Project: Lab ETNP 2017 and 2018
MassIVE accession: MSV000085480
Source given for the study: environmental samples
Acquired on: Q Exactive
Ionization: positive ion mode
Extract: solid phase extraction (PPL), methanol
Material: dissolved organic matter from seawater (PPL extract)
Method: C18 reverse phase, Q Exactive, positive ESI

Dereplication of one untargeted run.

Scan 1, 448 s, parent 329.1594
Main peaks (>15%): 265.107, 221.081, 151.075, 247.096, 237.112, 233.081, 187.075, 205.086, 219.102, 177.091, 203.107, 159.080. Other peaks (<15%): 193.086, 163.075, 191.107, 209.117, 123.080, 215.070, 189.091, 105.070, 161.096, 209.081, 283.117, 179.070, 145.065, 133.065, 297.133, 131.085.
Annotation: Likely formula C16H24O7 ([M+H]+, ion C16H25O7+).
Annotated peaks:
  m/z 105.070 C8H9+
  m/z 123.080 C8H11O+
  m/z 131.085 C10H11+ (C6H14O7 lost)
  m/z 133.065 C9H9O+ (C7H16O6 lost)
  m/z 145.065 C10H9O+ (C6H16O6 lost)
  m/z 151.075 C9H11O2+ (C7H14O5 lost)
  m/z 159.080 C11H11O+ (C5H14O6 lost)
  m/z 161.096 C11H13O+ (C5H12O6 lost)
  m/z 163.075 C10H11O2+ (C6H14O5 lost)
  m/z 177.091 C11H13O2+ (C5H12O5 lost)
  m/z 179.070 C10H11O3+ (C6H14O4 lost)
  m/z 191.107 C12H15O2+ (C4H10O5 lost)
  m/z 193.086 C11H13O3+ (C5H12O4 lost)
  m/z 203.107 C13H15O2+ (C3H10O5 lost)
  m/z 209.081 C11H13O4+ (C5H12O3 lost)
  m/z 209.117 C12H17O3+ (C4H8O4 lost)
  m/z 215.070 C13H11O3+ (C3H14O4 lost)
  m/z 219.102 C13H15O3+ (C3H10O4 lost)
  m/z 233.081 C13H13O4+ (C3H12O3 lost)
  m/z 237.112 C13H17O4+ (C3H8O3 lost)
  m/z 247.096 C14H15O4+ (C2H10O3 lost)
  m/z 265.107 C14H17O5+ (C2H8O2 lost)
  m/z 283.117 C14H19O6+ (C2H6O lost)
  m/z 297.133 C15H21O6+ (CH4O lost)

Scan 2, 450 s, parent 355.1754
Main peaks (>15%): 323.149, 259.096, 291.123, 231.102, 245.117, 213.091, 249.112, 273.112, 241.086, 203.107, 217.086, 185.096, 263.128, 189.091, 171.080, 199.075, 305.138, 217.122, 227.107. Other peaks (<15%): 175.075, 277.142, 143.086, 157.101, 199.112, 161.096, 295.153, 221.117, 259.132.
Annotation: Likely formula C18H26O7 ([M+H]+, ion C18H27O7+).
Annotated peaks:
  m/z 143.086 C11H11+
  m/z 157.101 C12H13+ (C6H14O7 lost)
  m/z 161.096 C11H13O+ (C7H14O6 lost)
  m/z 171.080 C12H11O+ (C6H16O6 lost)
  m/z 175.075 C11H11O2+ (C7H16O5 lost)
  m/z 185.096 C13H13O+ (C5H14O6 lost)
  m/z 189.091 C12H13O2+ (C6H14O5 lost)
  m/z 203.107 C13H15O2+ (C5H12O5 lost)
  m/z 217.122 C14H17O2+ (C4H10O5 lost)
  m/z 221.117 C13H17O3+ (C5H10O4 lost)
  m/z 227.107 C15H15O2+ (C3H12O5 lost)
  m/z 241.086 C15H13O3+ (C3H14O4 lost)
  m/z 245.117 C15H17O3+ (C3H10O4 lost)
  m/z 249.112 C14H17O4+ (C4H10O3 lost)
  m/z 259.096 C15H15O4+ (C3H12O3 lost)
  m/z 259.132 C16H19O3+ (C2H8O4 lost)
  m/z 263.128 C15H19O4+ (C3H8O3 lost)
  m/z 273.112 C16H17O4+ (C2H10O3 lost)
  m/z 291.123 C16H19O5+ (C2H8O2 lost)
  m/z 295.153 C16H23O5+ (C2H4O2 lost)
  m/z 305.138 C17H21O5+ (CH6O2 lost)
  m/z 323.149 C17H23O6+ (CH4O lost)

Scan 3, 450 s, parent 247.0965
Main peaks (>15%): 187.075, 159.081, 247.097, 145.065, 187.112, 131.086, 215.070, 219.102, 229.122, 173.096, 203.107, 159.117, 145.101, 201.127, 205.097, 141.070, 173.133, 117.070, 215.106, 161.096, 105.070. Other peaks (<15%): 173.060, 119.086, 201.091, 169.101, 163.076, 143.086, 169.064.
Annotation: Ion formula C14H15O4+; adduct and structure open. May be an in-source fragment of 1.
Annotated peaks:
  m/z 105.070 C8H9+ (C6H6O4 lost)
  m/z 117.070 C9H9+ (C5H6O4 lost)
  m/z 119.086 C9H11+ (C5H4O4 lost)
  m/z 131.086 C10H11+ (C4H4O4 lost)
  m/z 141.070 C11H9+ (C3H6O4 lost)
  m/z 143.086 C11H11+ (C3H4O4 lost)
  m/z 145.065 C10H9O+ (C4H6O3 lost)
  m/z 159.081 C11H11O+ (C3H4O3 lost)
  m/z 159.117 C12H15+ (C2O4 lost)
  m/z 161.096 C11H13O+ (C3H2O3 lost)
  m/z 163.076 C10H11O2+ (C4H4O2 lost)
  m/z 169.064 C12H9O+ (C2H6O3 lost)
  m/z 169.101 C13H13+ (CH2O4 lost)
  m/z 173.060 C11H9O2+ (C3H6O2 lost)
  m/z 173.096 C12H13O+ (C2H2O3 lost)
  m/z 187.075 C12H11O2+ (C2H4O2 lost)
  m/z 201.091 C13H13O2+ (CH2O2 lost)
  m/z 203.107 C13H15O2+ (CO2 lost)
  m/z 215.070 C13H11O3+ (CH4O lost)
  m/z 219.102 C13H15O3+ (CO lost)
  m/z 247.097 C14H15O4+ (precursor)

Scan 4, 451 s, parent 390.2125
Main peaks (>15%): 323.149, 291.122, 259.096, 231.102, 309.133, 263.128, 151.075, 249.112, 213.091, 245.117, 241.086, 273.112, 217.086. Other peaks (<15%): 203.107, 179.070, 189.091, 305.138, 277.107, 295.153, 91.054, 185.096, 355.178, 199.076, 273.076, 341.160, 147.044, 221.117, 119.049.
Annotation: Likely formula C18H28O8 ([M+NH4]+, ion C18H32NO8+).
Annotated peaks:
  m/z 91.054 C7H7+
  m/z 119.049 C8H7O+
  m/z 147.044 C9H7O2+
  m/z 151.075 C9H11O2+
  m/z 179.070 C10H11O3+
  m/z 185.096 C13H13O+
  m/z 189.091 C12H13O2+
  m/z 199.076 C13H11O2+ (C5H21NO6 lost)
  m/z 203.107 C13H15O2+ (C5H17NO6 lost)
  m/z 213.091 C14H13O2+ (C4H19NO6 lost)
  m/z 245.117 C15H17O3+ (C3H15NO5 lost)
  m/z 259.096 C15H15O4+ (C3H17NO4 lost)
  m/z 263.128 C15H19O4+ (C3H13NO4 lost)
  m/z 273.112 C16H17O4+ (C2H15NO4 lost)
  m/z 277.107 C15H17O5+ (C3H15NO3 lost)
  m/z 291.122 C16H19O5+ (C2H13NO3 lost)
  m/z 295.153 C16H23O5+ (C2H9NO3 lost)
  m/z 305.138 C17H21O5+ (CH11NO3 lost)
  m/z 309.133 C16H21O6+ (C2H11NO2 lost)
  m/z 323.149 C17H23O6+ (CH9NO2 lost)
  m/z 341.160 C17H25O7+ (CH7NO lost)

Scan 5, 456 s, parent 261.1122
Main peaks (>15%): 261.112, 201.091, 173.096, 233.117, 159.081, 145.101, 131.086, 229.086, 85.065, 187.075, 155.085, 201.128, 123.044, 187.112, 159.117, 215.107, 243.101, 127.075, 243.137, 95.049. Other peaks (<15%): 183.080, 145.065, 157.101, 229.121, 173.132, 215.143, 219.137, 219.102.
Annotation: Ion formula C15H17O4+; adduct and structure open.
Annotated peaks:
  m/z 85.065 C5H9O+ (C10H8O3 lost)
  m/z 95.049 C6H7O+ (C9H10O3 lost)
  m/z 123.044 C7H7O2+ (C8H10O2 lost)
  m/z 127.075 C7H11O2+ (C8H6O2 lost)
  m/z 131.086 C10H11+ (C5H6O4 lost)
  m/z 145.065 C10H9O+ (C5H8O3 lost)
  m/z 155.085 C12H11+ (C3H6O4 lost)
  m/z 157.101 C12H13+ (C3H4O4 lost)
  m/z 159.081 C11H11O+ (C4H6O3 lost)
  m/z 159.117 C12H15+ (C3H2O4 lost)
  m/z 173.096 C12H13O+ (C3H4O3 lost)
  m/z 173.132 C13H17+ (C2O4 lost)
  m/z 183.080 C13H11O+ (C2H6O3 lost)
  m/z 187.075 C12H11O2+ (C3H6O2 lost)
  m/z 187.112 C13H15O+ (C2H2O3 lost)
  m/z 201.091 C13H13O2+ (C2H4O2 lost)
  m/z 215.107 C14H15O2+ (CH2O2 lost)
  m/z 219.102 C13H15O3+ (C2H2O lost)
  m/z 229.086 C14H13O3+ (CH4O lost)
  m/z 233.117 C14H17O3+ (CO lost)
  m/z 243.101 C15H15O3+ (H2O lost)
  m/z 261.112 C15H17O4+ (precursor)

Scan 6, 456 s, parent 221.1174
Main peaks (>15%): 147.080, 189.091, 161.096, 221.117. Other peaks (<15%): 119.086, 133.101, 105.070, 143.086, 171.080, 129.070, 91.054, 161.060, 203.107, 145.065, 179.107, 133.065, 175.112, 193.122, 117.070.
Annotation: Level 3: related to the [M+H-H2O]+ ion of Methyl jasmonate, CCC=CCC1C(=O)CCC1CC(=O)OC, with +O -H2 (+13.9793 Da). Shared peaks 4, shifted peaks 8. That gives C13H17O3+. Likely change: CH2 oxidized to a carbonyl. Treat the relationship as a lead only.
Annotated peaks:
  m/z 91.054 C7H7+ (C6H10O3 lost)
  m/z 105.070 C8H9+ (C5H8O3 lost)
  m/z 119.086 C9H11+ (C4H6O3 lost)
  m/z 129.070 C10H9+ (C3H8O3 lost)
  m/z 133.065 C9H9O+ (C4H8O2 lost)
  m/z 133.101 C10H13+ (C3H4O3 lost)
  m/z 145.065 C10H9O+ (C3H8O2 lost)
  m/z 147.080 C10H11O+ (C3H6O2 lost)
  m/z 161.096 C11H13O+ (C2H4O2 lost)
  m/z 171.080 C12H11O+ (CH6O2 lost)
  m/z 175.112 C12H15O+ (CH2O2 lost)
  m/z 179.107 C11H15O2+ (C2H2O lost)
  m/z 189.091 C12H13O2+ (CH4O lost)
  m/z 203.107 C13H15O2+ (H2O lost)
  m/z 221.117 C13H17O3+ (precursor)

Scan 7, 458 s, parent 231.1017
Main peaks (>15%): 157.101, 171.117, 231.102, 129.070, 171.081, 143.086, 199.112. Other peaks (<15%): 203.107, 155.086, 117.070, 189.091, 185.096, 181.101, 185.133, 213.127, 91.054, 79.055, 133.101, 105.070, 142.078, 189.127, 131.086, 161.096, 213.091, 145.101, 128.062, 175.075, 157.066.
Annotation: Ion formula C14H15O3+; adduct and structure open.
Annotated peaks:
  m/z 79.055 C6H7+ (C8H8O3 lost)
  m/z 91.054 C7H7+ (C7H8O3 lost)
  m/z 105.070 C8H9+ (C6H6O3 lost)
  m/z 117.070 C9H9+ (C5H6O3 lost)
  m/z 129.070 C10H9+ (C4H6O3 lost)
  m/z 131.086 C10H11+ (C4H4O3 lost)
  m/z 133.101 C10H13+ (C4H2O3 lost)
  m/z 143.086 C11H11+ (C3H4O3 lost)
  m/z 155.086 C12H11+ (C2H4O3 lost)
  m/z 157.101 C12H13+ (C2H2O3 lost)
  m/z 161.096 C11H13O+ (C3H2O2 lost)
  m/z 171.081 C12H11O+ (C2H4O2 lost)
  m/z 185.096 C13H13O+ (CH2O2 lost)
  m/z 189.091 C12H13O2+ (C2H2O lost)
  m/z 203.107 C13H15O2+ (CO lost)
  m/z 213.091 C14H13O2+ (H2O lost)
  m/z 231.102 C14H15O3+ (precursor)

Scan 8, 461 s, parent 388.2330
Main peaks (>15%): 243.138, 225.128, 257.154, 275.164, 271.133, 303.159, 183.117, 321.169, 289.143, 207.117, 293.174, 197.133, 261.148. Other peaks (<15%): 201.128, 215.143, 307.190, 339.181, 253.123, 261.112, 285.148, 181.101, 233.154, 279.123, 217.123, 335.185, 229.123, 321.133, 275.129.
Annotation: Likely formula C19H30O7 ([M+NH4]+, ion C19H34NO7+).
Annotated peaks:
  m/z 181.101 C14H13+
  m/z 183.117 C14H15+
  m/z 197.133 C15H17+ (C4H17NO7 lost)
  m/z 201.128 C14H17O+ (C5H17NO6 lost)
  m/z 207.117 C16H15+ (C3H19NO7 lost)
  m/z 225.128 C16H17O+ (C3H17NO6 lost)
  m/z 243.138 C16H19O2+ (C3H15NO5 lost)
  m/z 257.154 C17H21O2+ (C2H13NO5 lost)
  m/z 261.148 C16H21O3+ (C3H13NO4 lost)
  m/z 271.133 C17H19O3+ (C2H15NO4 lost)
  m/z 275.164 C17H23O3+ (C2H11NO4 lost)
  m/z 285.148 C18H21O3+ (CH13NO4 lost)
  m/z 289.143 C17H21O4+ (C2H13NO3 lost)
  m/z 293.174 C17H25O4+ (C2H9NO3 lost)
  m/z 303.159 C18H23O4+ (CH11NO3 lost)
  m/z 307.190 C18H27O4+ (CH7NO3 lost)
  m/z 321.169 C18H25O5+ (CH9NO2 lost)
  m/z 335.185 C19H27O5+ (2 H2O + NH3 lost)
  m/z 339.181 C18H27O6+ (CH7NO lost)

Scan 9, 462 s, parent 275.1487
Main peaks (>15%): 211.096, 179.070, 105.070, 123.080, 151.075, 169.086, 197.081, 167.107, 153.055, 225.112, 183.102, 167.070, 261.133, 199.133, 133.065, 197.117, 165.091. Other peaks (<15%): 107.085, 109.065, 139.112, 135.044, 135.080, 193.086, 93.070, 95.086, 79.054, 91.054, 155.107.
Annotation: Likely formula C13H22O6 ([M+H]+, ion C13H23O6+).
Annotated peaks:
  m/z 79.054 C6H7+ (C7H16O6 lost)
  m/z 91.054 C7H7+ (C6H16O6 lost)
  m/z 93.070 C7H9+ (C6H14O6 lost)
  m/z 95.086 C7H11+ (C6H12O6 lost)
  m/z 105.070 C8H9+ (C5H14O6 lost)
  m/z 107.085 C8H11+ (C5H12O6 lost)
  m/z 109.065 C7H9O+ (C6H14O5 lost)
  m/z 123.080 C8H11O+ (C5H12O5 lost)
  m/z 133.065 C9H9O+ (C4H14O5 lost)
  m/z 135.044 C8H7O2+ (C5H16O4 lost)
  m/z 135.080 C9H11O+ (C4H12O5 lost)
  m/z 139.112 C9H15O+ (C4H8O5 lost)
  m/z 151.075 C9H11O2+ (C4H12O4 lost)
  m/z 155.107 C9H15O2+ (C4H8O4 lost)
  m/z 165.091 C10H13O2+ (C3H10O4 lost)
  m/z 167.107 C10H15O2+ (C3H8O4 lost)
  m/z 169.086 C9H13O3+ (C4H10O3 lost)
  m/z 179.070 C10H11O3+ (C3H12O3 lost)
  m/z 183.102 C10H15O3+ (C3H8O3 lost)
  m/z 193.086 C11H13O3+ (C2H10O3 lost)
  m/z 197.081 C10H13O4+ (C3H10O2 lost)
  m/z 197.117 C11H17O3+ (C2H6O3 lost)
  m/z 199.133 C11H19O3+ (C2H4O3 lost)
  m/z 211.096 C11H15O4+ (C2H8O2 lost)
  m/z 225.112 C12H17O4+ (CH6O2 lost)
  m/z 261.133 C12H21O6+ (CH2 lost)

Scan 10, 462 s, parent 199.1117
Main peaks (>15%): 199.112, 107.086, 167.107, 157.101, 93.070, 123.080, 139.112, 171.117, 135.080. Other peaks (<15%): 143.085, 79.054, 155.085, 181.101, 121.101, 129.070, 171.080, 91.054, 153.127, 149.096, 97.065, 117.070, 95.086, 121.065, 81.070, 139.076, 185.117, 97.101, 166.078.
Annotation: Ion formula C14H15O+; adduct and structure open. Co-elutes with 7, which gives this ion as a fragment: possibly formed in the source.
Annotated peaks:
  m/z 79.054 C6H7+ (C8H8O lost)
  m/z 81.070 C6H9+ (C8H6O lost)
  m/z 91.054 C7H7+ (C7H8O lost)
  m/z 93.070 C7H9+ (C7H6O lost)
  m/z 95.086 C7H11+ (C7H4O lost)
  m/z 97.065 C6H9O+ (C8H6 lost)
  m/z 107.086 C8H11+ (C6H4O lost)
  m/z 117.070 C9H9+ (C5H6O lost)
  m/z 121.065 C8H9O+ (C6H6 lost)
  m/z 123.080 C8H11O+ (C6H4 lost)
  m/z 129.070 C10H9+ (C4H6O lost)
  m/z 135.080 C9H11O+ (C5H4 lost)
  m/z 143.085 C11H11+ (C3H4O lost)
  m/z 149.096 C10H13O+ (C4H2 lost)
  m/z 155.085 C12H11+ (C2H4O lost)
  m/z 157.101 C12H13+ (C2H2O lost)
  m/z 171.080 C12H11O+ (C2H4 lost)
  m/z 171.117 C13H15+ (CO lost)
  m/z 181.101 C14H13+ (H2O lost)
  m/z 199.112 C14H15O+ (precursor)

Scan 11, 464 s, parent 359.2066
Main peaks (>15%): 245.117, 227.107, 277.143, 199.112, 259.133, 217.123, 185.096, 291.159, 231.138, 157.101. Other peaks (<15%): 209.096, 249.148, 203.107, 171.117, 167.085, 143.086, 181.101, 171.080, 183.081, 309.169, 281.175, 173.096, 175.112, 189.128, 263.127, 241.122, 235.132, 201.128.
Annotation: Likely formula C18H30O7 ([M+H]+, ion C18H31O7+).
Annotated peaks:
  m/z 143.086 C11H11+
  m/z 157.101 C12H13+
  m/z 167.085 C13H11+ (C5H20O7 lost)
  m/z 171.080 C12H11O+ (C6H20O6 lost)
  m/z 171.117 C13H15+ (C5H16O7 lost)
  m/z 173.096 C12H13O+ (C6H18O6 lost)
  m/z 175.112 C12H15O+ (C6H16O6 lost)
  m/z 181.101 C14H13+ (C4H18O7 lost)
  m/z 183.081 C13H11O+ (C5H20O6 lost)
  m/z 185.096 C13H13O+ (C5H18O6 lost)
  m/z 189.128 C13H17O+ (C5H14O6 lost)
  m/z 227.107 C15H15O2+ (C3H16O5 lost)
  m/z 231.138 C15H19O2+ (C3H12O5 lost)
  m/z 245.117 C15H17O3+ (C3H14O4 lost)
  m/z 249.148 C15H21O3+ (C3H10O4 lost)
  m/z 259.133 C16H19O3+ (C2H12O4 lost)
  m/z 277.143 C16H21O4+ (C2H10O3 lost)
  m/z 281.175 C16H25O4+ (C2H6O3 lost)
  m/z 291.159 C17H23O4+ (CH8O3 lost)
  m/z 309.169 C17H25O5+ (CH6O2 lost)

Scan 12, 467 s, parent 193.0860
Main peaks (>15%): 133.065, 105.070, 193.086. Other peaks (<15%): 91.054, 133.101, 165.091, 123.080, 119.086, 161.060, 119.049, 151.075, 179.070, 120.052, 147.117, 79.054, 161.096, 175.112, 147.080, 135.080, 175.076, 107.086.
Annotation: Ion formula C11H13O3+; adduct and structure open.
Annotated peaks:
  m/z 91.054 C7H7+ (C4H6O3 lost)
  m/z 105.070 C8H9+ (C3H4O3 lost)
  m/z 119.049 C8H7O+ (C3H6O2 lost)
  m/z 119.086 C9H11+ (C2H2O3 lost)
  m/z 123.080 C8H11O+ (C3H2O2 lost)
  m/z 133.065 C9H9O+ (C2H4O2 lost)
  m/z 151.075 C9H11O2+ (C2H2O lost)
  m/z 161.060 C10H9O2+ (CH4O lost)
  m/z 165.091 C10H13O2+ (CO lost)
  m/z 193.086 C11H13O3+ (precursor)

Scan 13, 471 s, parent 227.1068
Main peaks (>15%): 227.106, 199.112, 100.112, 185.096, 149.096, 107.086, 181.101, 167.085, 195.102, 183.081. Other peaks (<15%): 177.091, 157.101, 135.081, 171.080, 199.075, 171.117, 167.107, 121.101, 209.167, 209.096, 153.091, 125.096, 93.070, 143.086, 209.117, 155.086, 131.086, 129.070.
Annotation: Ion formula C15H15O2+; adduct and structure open.
Annotated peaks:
  m/z 93.070 C7H9+ (C8H6O2 lost)
  m/z 107.086 C8H11+ (C7H4O2 lost)
  m/z 129.070 C10H9+ (C5H6O2 lost)
  m/z 131.086 C10H11+ (C5H4O2 lost)
  m/z 135.081 C9H11O+ (C6H4O lost)
  m/z 143.086 C11H11+ (C4H4O2 lost)
  m/z 155.086 C12H11+ (C3H4O2 lost)
  m/z 157.101 C12H13+ (C3H2O2 lost)
  m/z 167.085 C13H11+ (C2H4O2 lost)
  m/z 171.080 C12H11O+ (C3H4O lost)
  m/z 171.117 C13H15+ (C2O2 lost)
  m/z 177.091 C11H13O2+ (C4H2 lost)
  m/z 181.101 C14H13+ (CH2O2 lost)
  m/z 183.081 C13H11O+ (C2H4O lost)
  m/z 185.096 C13H13O+ (C2H2O lost)
  m/z 199.075 C13H11O2+ (C2H4 lost)
  m/z 199.112 C14H15O+ (CO lost)
  m/z 209.096 C15H13O+ (H2O lost)
  m/z 227.106 C15H15O2+ (precursor)

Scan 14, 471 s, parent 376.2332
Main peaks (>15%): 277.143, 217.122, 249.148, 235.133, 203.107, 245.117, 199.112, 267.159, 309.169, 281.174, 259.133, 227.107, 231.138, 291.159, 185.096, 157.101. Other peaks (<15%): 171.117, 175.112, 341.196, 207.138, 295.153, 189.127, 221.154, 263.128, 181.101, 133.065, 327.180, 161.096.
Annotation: Likely formula C18H30O7 ([M+NH4]+, ion C18H34NO7+).
Annotated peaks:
  m/z 157.101 C12H13+
  m/z 171.117 C13H15+
  m/z 175.112 C12H15O+
  m/z 181.101 C14H13+ (C4H21NO7 lost)
  m/z 185.096 C13H13O+ (C5H21NO6 lost)
  m/z 189.127 C13H17O+ (C5H17NO6 lost)
  m/z 199.112 C14H15O+ (C4H19NO6 lost)
  m/z 203.107 C13H15O2+ (C5H19NO5 lost)
  m/z 231.138 C15H19O2+ (C3H15NO5 lost)
  m/z 245.117 C15H17O3+ (C3H17NO4 lost)
  m/z 249.148 C15H21O3+ (C3H13NO4 lost)
  m/z 259.133 C16H19O3+ (C2H15NO4 lost)
  m/z 263.128 C15H19O4+ (C3H15NO3 lost)
  m/z 267.159 C15H23O4+ (C3H11NO3 lost)
  m/z 277.143 C16H21O4+ (C2H13NO3 lost)
  m/z 281.174 C16H25O4+ (C2H9NO3 lost)
  m/z 291.159 C17H23O4+ (CH11NO3 lost)
  m/z 295.153 C16H23O5+ (C2H11NO2 lost)
  m/z 309.169 C17H25O5+ (CH9NO2 lost)
  m/z 341.196 C18H29O6+ (H2O + NH3 lost)

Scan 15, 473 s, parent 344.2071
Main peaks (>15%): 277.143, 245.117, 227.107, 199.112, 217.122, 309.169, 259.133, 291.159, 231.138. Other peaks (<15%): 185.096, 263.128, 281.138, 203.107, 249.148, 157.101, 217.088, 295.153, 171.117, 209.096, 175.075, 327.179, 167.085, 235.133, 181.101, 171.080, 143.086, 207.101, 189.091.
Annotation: Likely formula C17H26O6 ([M+NH4]+, ion C17H30NO6+).
Annotated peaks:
  m/z 157.101 C12H13+ (C5H17NO6 lost)
  m/z 185.096 C13H13O+ (C4H17NO5 lost)
  m/z 199.112 C14H15O+ (C3H15NO5 lost)
  m/z 217.122 C14H17O2+ (C3H13NO4 lost)
  m/z 227.107 C15H15O2+ (C2H15NO4 lost)
  m/z 231.138 C15H19O2+ (C2H11NO4 lost)
  m/z 245.117 C15H17O3+ (C2H13NO3 lost)
  m/z 249.148 C15H21O3+ (C2H9NO3 lost)
  m/z 259.133 C16H19O3+ (CH11NO3 lost)
  m/z 263.128 C15H19O4+ (C2H11NO2 lost)
  m/z 277.143 C16H21O4+ (CH9NO2 lost)
  m/z 281.138 C15H21O5+ (C2H9NO lost)
  m/z 291.159 C17H23O4+ (2 H2O + NH3 lost)
  m/z 295.153 C16H23O5+ (CH7NO lost)
  m/z 309.169 C17H25O5+ (H2O + NH3 lost)

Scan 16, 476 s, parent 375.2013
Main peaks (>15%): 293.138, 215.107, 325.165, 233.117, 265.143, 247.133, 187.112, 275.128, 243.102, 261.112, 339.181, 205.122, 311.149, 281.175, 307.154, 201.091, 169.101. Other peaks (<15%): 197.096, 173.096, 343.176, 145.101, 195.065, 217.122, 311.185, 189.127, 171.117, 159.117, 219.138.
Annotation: Likely formula C18H30O8 ([M+H]+, ion C18H31O8+).
Annotated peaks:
  m/z 159.117 C12H15+
  m/z 169.101 C13H13+
  m/z 171.117 C13H15+
  m/z 173.096 C12H13O+
  m/z 187.112 C13H15O+ (C5H16O7 lost)
  m/z 189.127 C13H17O+ (C5H14O7 lost)
  m/z 195.065 C10H11O4+ (C8H20O4 lost)
  m/z 197.096 C14H13O+ (C4H18O7 lost)
  m/z 201.091 C13H13O2+ (C5H18O6 lost)
  m/z 205.122 C13H17O2+ (C5H14O6 lost)
  m/z 243.102 C15H15O3+ (C3H16O5 lost)
  m/z 247.133 C15H19O3+ (C3H12O5 lost)
  m/z 261.112 C15H17O4+ (C3H14O4 lost)
  m/z 265.143 C15H21O4+ (C3H10O4 lost)
  m/z 275.128 C16H19O4+ (C2H12O4 lost)
  m/z 281.175 C16H25O4+ (C2H6O4 lost)
  m/z 293.138 C16H21O5+ (C2H10O3 lost)
  m/z 307.154 C17H23O5+ (CH8O3 lost)
  m/z 311.149 C16H23O6+ (C2H8O2 lost)
  m/z 311.185 C17H27O5+ (CH2O2 + H2O lost)
  m/z 325.165 C17H25O6+ (CH6O2 lost)
  m/z 339.181 C18H27O6+ (2 H2O lost)
  m/z 343.176 C17H27O7+ (CH4O lost)

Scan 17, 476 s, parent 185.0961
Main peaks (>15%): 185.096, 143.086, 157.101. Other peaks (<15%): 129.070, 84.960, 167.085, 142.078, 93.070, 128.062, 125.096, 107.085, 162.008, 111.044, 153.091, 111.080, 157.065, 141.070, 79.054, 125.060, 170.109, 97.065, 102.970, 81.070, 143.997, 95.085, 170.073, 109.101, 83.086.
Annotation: Ion formula C13H13O+; adduct and structure open.
Annotated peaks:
  m/z 79.054 C6H7+ (C7H6O lost)
  m/z 81.070 C6H9+ (C7H4O lost)
  m/z 93.070 C7H9+ (C6H4O lost)
  m/z 97.065 C6H9O+ (C7H4 lost)
  m/z 128.062 C10H8+•
  m/z 129.070 C10H9+ (C3H4O lost)
  m/z 141.070 C11H9+ (C2H4O lost)
  m/z 142.078 C11H10+•
  m/z 143.086 C11H11+ (C2H2O lost)
  m/z 157.065 C11H9O+ (C2H4 lost)
  m/z 157.101 C12H13+ (CO lost)
  m/z 167.085 C13H11+ (H2O lost)
  m/z 185.096 C13H13O+ (precursor)

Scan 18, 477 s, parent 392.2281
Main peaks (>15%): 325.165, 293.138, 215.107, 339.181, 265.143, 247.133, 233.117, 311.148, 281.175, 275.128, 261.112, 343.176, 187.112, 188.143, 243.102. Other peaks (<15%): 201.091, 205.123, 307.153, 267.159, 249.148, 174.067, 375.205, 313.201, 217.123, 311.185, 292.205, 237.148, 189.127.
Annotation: Likely formula C18H30O8 ([M+NH4]+, ion C18H34NO8+).
Annotated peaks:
  m/z 187.112 C13H15O+
  m/z 188.143 C13H18N+
  m/z 189.127 C13H17O+
  m/z 201.091 C13H13O2+ (C5H21NO6 lost)
  m/z 205.123 C13H17O2+ (C5H17NO6 lost)
  m/z 215.107 C14H15O2+ (C4H19NO6 lost)
  m/z 247.133 C15H19O3+ (C3H15NO5 lost)
  m/z 249.148 C15H21O3+ (C3H13NO5 lost)
  m/z 261.112 C15H17O4+ (C3H17NO4 lost)
  m/z 265.143 C15H21O4+ (C3H13NO4 lost)
  m/z 267.159 C15H23O4+ (C3H11NO4 lost)
  m/z 275.128 C16H19O4+ (C2H15NO4 lost)
  m/z 281.175 C16H25O4+ (C2H9NO4 lost)
  m/z 293.138 C16H21O5+ (C2H13NO3 lost)
  m/z 307.153 C17H23O5+ (CH11NO3 lost)
  m/z 311.148 C16H23O6+ (C2H11NO2 lost)
  m/z 311.185 C17H27O5+ (CH7NO3 lost)
  m/z 313.201 C17H29O5+ (CH5NO3 lost)
  m/z 325.165 C17H25O6+ (CH9NO2 lost)
  m/z 339.181 C18H27O6+ (2 H2O + NH3 lost)
  m/z 343.176 C17H27O7+ (CH7NO lost)

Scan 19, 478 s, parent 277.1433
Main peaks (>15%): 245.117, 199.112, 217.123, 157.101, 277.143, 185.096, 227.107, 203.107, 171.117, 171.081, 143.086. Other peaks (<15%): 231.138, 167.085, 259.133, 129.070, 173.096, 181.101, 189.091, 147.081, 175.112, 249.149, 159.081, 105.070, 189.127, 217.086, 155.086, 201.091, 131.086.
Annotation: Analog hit: Psilostachyin B | C=C1C(=O)OC2C1CCC(C)=C1CCC(=O)OC12C | [M+H]+ | delta +14.0157 | +CH2. (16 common, 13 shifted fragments) Likely C16H20O4, observed as [M+H]+. The link is tentative.
Annotated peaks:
  m/z 105.070 C8H9+ (C8H12O4 lost)
  m/z 129.070 C10H9+ (C6H12O4 lost)
  m/z 131.086 C10H11+ (C6H10O4 lost)
  m/z 143.086 C11H11+ (C5H10O4 lost)
  m/z 147.081 C10H11O+ (C6H10O3 lost)
  m/z 155.086 C12H11+ (C4H10O4 lost)
  m/z 157.101 C12H13+ (C4H8O4 lost)
  m/z 159.081 C11H11O+ (C5H10O3 lost)
  m/z 171.117 C13H15+ (C3H6O4 lost)
  m/z 175.112 C12H15O+ (C4H6O3 lost)
  m/z 181.101 C14H13+ (C2H8O4 lost)
  m/z 185.096 C13H13O+ (C3H8O3 lost)
  m/z 189.091 C12H13O2+ (C4H8O2 lost)
  m/z 189.127 C13H17O+ (C3H4O3 lost)
  m/z 199.112 C14H15O+ (C2H6O3 lost)
  m/z 201.091 C13H13O2+ (C3H8O2 lost)
  m/z 203.107 C13H15O2+ (C3H6O2 lost)
  m/z 217.086 C13H13O3+ (C3H8O lost)
  m/z 217.123 C14H17O2+ (C2H4O2 lost)
  m/z 227.107 C15H15O2+ (CH6O2 lost)
  m/z 231.138 C15H19O2+ (CH2O2 lost)
  m/z 245.117 C15H17O3+ (CH4O lost)
  m/z 259.133 C16H19O3+ (H2O lost)
  m/z 277.143 C16H21O4+ (precursor)

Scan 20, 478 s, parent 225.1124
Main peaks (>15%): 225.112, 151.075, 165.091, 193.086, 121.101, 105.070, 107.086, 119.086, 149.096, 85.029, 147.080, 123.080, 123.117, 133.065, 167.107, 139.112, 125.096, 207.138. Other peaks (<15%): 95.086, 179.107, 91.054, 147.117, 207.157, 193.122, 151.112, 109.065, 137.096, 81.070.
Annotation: Ion formula C12H17O4+; adduct and structure open.
Annotated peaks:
  m/z 81.070 C6H9+ (C6H8O4 lost)
  m/z 85.029 C4H5O2+ (C8H12O2 lost)
  m/z 91.054 C7H7+ (C5H10O4 lost)
  m/z 95.086 C7H11+ (C5H6O4 lost)
  m/z 105.070 C8H9+ (C4H8O4 lost)
  m/z 107.086 C8H11+ (C4H6O4 lost)
  m/z 109.065 C7H9O+ (C5H8O3 lost)
  m/z 119.086 C9H11+ (C3H6O4 lost)
  m/z 121.101 C9H13+ (C3H4O4 lost)
  m/z 123.080 C8H11O+ (C4H6O3 lost)
  m/z 123.117 C9H15+ (C3H2O4 lost)
  m/z 125.096 C8H13O+ (C4H4O3 lost)
  m/z 133.065 C9H9O+ (C3H8O3 lost)
  m/z 137.096 C9H13O+ (C3H4O3 lost)
  m/z 139.112 C9H15O+ (C3H2O3 lost)
  m/z 147.080 C10H11O+ (C2H6O3 lost)
  m/z 147.117 C11H15+ (CH2O4 lost)
  m/z 149.096 C10H13O+ (C2H4O3 lost)
  m/z 151.075 C9H11O2+ (C3H6O2 lost)
  m/z 151.112 C10H15O+ (C2H2O3 lost)
  m/z 165.091 C10H13O2+ (C2H4O2 lost)
  m/z 167.107 C10H15O2+ (C2H2O2 lost)
  m/z 179.107 C11H15O2+ (CH2O2 lost)
  m/z 193.086 C11H13O3+ (CH4O lost)
  m/z 225.112 C12H17O4+ (precursor)

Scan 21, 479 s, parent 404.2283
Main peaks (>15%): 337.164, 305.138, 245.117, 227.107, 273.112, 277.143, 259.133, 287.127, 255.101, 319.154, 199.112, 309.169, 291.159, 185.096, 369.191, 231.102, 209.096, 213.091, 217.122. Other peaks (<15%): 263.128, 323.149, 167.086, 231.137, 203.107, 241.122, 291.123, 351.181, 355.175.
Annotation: Likely formula C19H30O8 ([M+NH4]+, ion C19H34NO8+).
Annotated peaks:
  m/z 167.086 C13H11+
  m/z 185.096 C13H13O+
  m/z 199.112 C14H15O+
  m/z 203.107 C13H15O2+
  m/z 209.096 C15H13O+ (C4H21NO7 lost)
  m/z 213.091 C14H13O2+ (C5H21NO6 lost)
  m/z 217.122 C14H17O2+ (C5H17NO6 lost)
  m/z 241.122 C16H17O2+ (C3H17NO6 lost)
  m/z 259.133 C16H19O3+ (C3H15NO5 lost)
  m/z 273.112 C16H17O4+ (C3H17NO4 lost)
  m/z 277.143 C16H21O4+ (C3H13NO4 lost)
  m/z 287.127 C17H19O4+ (C2H15NO4 lost)
  m/z 291.123 C16H19O5+ (C3H15NO3 lost)
  m/z 291.159 C17H23O4+ (C2H11NO4 lost)
  m/z 305.138 C17H21O5+ (C2H13NO3 lost)
  m/z 309.169 C17H25O5+ (C2H9NO3 lost)
  m/z 319.154 C18H23O5+ (CH11NO3 lost)
  m/z 323.149 C17H23O6+ (C2H11NO2 lost)
  m/z 337.164 C18H25O6+ (CH9NO2 lost)
  m/z 351.181 C19H27O6+ (2 H2O + NH3 lost)
  m/z 355.175 C18H27O7+ (CH7NO lost)
  m/z 369.191 C19H29O7+ (H2O + NH3 lost)

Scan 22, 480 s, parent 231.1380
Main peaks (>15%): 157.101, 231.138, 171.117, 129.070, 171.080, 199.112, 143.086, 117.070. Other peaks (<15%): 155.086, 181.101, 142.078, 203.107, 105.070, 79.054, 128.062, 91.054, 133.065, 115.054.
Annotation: Ion formula C15H19O2+; adduct and structure open.
Annotated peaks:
  m/z 117.070 C9H9+ (C6H10O2 lost)
  m/z 129.070 C10H9+ (C5H10O2 lost)
  m/z 143.086 C11H11+ (C4H8O2 lost)
  m/z 155.086 C12H11+ (C3H8O2 lost)
  m/z 157.101 C12H13+ (C3H6O2 lost)
  m/z 171.080 C12H11O+ (C3H8O lost)
  m/z 171.117 C13H15+ (C2H4O2 lost)
  m/z 181.101 C14H13+ (CH6O2 lost)
  m/z 199.112 C14H15O+ (CH4O lost)
  m/z 203.107 C13H15O2+ (C2H4 lost)
  m/z 231.138 C15H19O2+ (precursor)
